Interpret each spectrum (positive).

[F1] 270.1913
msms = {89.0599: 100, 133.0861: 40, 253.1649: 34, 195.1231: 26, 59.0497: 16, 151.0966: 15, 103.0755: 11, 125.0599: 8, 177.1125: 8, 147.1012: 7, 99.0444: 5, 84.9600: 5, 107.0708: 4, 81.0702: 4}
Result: Likely formula C11H24O6 ([M+NH4]+, ion C11H28NO6+). Class: Organooxygen compounds. tR 93 s.
Ranked candidates for C11H24O6 [M+NH4]+: 10% CC(CO)OCCOCCOCCOCCO (in silico); 10% CC(O)COCCOCCOCCOCCO; 7% 2,5,8,11,14-Pentaoxahexadecan-16-ol, COCCOCCOCCOCCOCCO; 73% something else

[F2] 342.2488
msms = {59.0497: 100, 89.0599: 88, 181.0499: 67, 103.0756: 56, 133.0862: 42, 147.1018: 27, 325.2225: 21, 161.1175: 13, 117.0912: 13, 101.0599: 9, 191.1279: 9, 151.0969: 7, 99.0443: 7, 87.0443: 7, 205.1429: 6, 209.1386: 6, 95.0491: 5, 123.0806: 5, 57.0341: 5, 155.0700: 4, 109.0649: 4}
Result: Likely formula C15H32O7 ([M+NH4]+, ion C15H36NO7+). Class: Organooxygen compounds. tR 144 s.

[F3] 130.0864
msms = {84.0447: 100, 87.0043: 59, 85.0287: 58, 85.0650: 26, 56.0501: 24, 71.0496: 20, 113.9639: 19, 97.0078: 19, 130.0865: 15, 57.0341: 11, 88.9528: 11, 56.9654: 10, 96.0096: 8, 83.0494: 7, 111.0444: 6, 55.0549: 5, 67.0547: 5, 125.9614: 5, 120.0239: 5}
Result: The ion is C6H12NO2+. tR 44 s.

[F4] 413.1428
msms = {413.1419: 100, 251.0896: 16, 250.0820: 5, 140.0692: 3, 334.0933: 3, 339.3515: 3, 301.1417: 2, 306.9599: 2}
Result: Likely formula C17H26O10 ([M+Na]+, ion C17H26NaO10+). tR 52 s.
Ranked candidates for C17H26O10 [M+Na]+: 13% COc1cc(CC(O)CO)cc(OC)c1OC1OC(CO)C(O)C(O)C1O; 87% something else

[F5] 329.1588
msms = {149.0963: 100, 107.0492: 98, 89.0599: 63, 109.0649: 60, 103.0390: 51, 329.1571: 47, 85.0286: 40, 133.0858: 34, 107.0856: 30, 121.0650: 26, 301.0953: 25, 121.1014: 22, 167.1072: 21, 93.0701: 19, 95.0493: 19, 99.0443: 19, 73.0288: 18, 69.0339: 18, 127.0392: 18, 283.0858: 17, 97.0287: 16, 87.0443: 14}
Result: Likely formula C16H24O7 ([M+H]+, ion C16H25O7+). tR 115 s.

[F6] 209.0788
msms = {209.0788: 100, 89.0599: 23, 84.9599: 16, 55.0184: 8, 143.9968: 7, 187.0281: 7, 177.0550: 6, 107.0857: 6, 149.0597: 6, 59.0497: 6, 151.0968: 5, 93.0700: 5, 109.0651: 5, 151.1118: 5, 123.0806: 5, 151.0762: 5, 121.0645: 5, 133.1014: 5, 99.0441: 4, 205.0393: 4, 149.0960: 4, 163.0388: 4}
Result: Likely formula C9H14O4 ([M+Na]+, ion C9H14NaO4+). This ion alone may not settle the call. tR 49 s.

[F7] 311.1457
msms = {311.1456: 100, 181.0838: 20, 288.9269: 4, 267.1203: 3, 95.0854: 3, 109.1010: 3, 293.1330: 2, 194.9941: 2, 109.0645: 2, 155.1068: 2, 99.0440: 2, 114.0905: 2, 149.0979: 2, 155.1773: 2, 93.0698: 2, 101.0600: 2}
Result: Likely formula C14H24O6 ([M+Na]+, ion C14H24NaO6+). tR 74 s.

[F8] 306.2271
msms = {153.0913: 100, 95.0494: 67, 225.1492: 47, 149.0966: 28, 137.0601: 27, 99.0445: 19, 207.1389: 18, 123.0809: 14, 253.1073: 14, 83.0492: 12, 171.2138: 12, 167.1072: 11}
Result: Tentative composition C15H32NO5+. tR 75 s.

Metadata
Sample origin: Homo sapiens
Acquired on: Q Exactive
Sample: material: arm skin; method: C18 positive ESI, Q Exactive; extract: ethanol-water (9:1); clinical group: healthy
Study: Amerindians UrbanizationGradient
Tags: feces, urine, skin, urban
Repository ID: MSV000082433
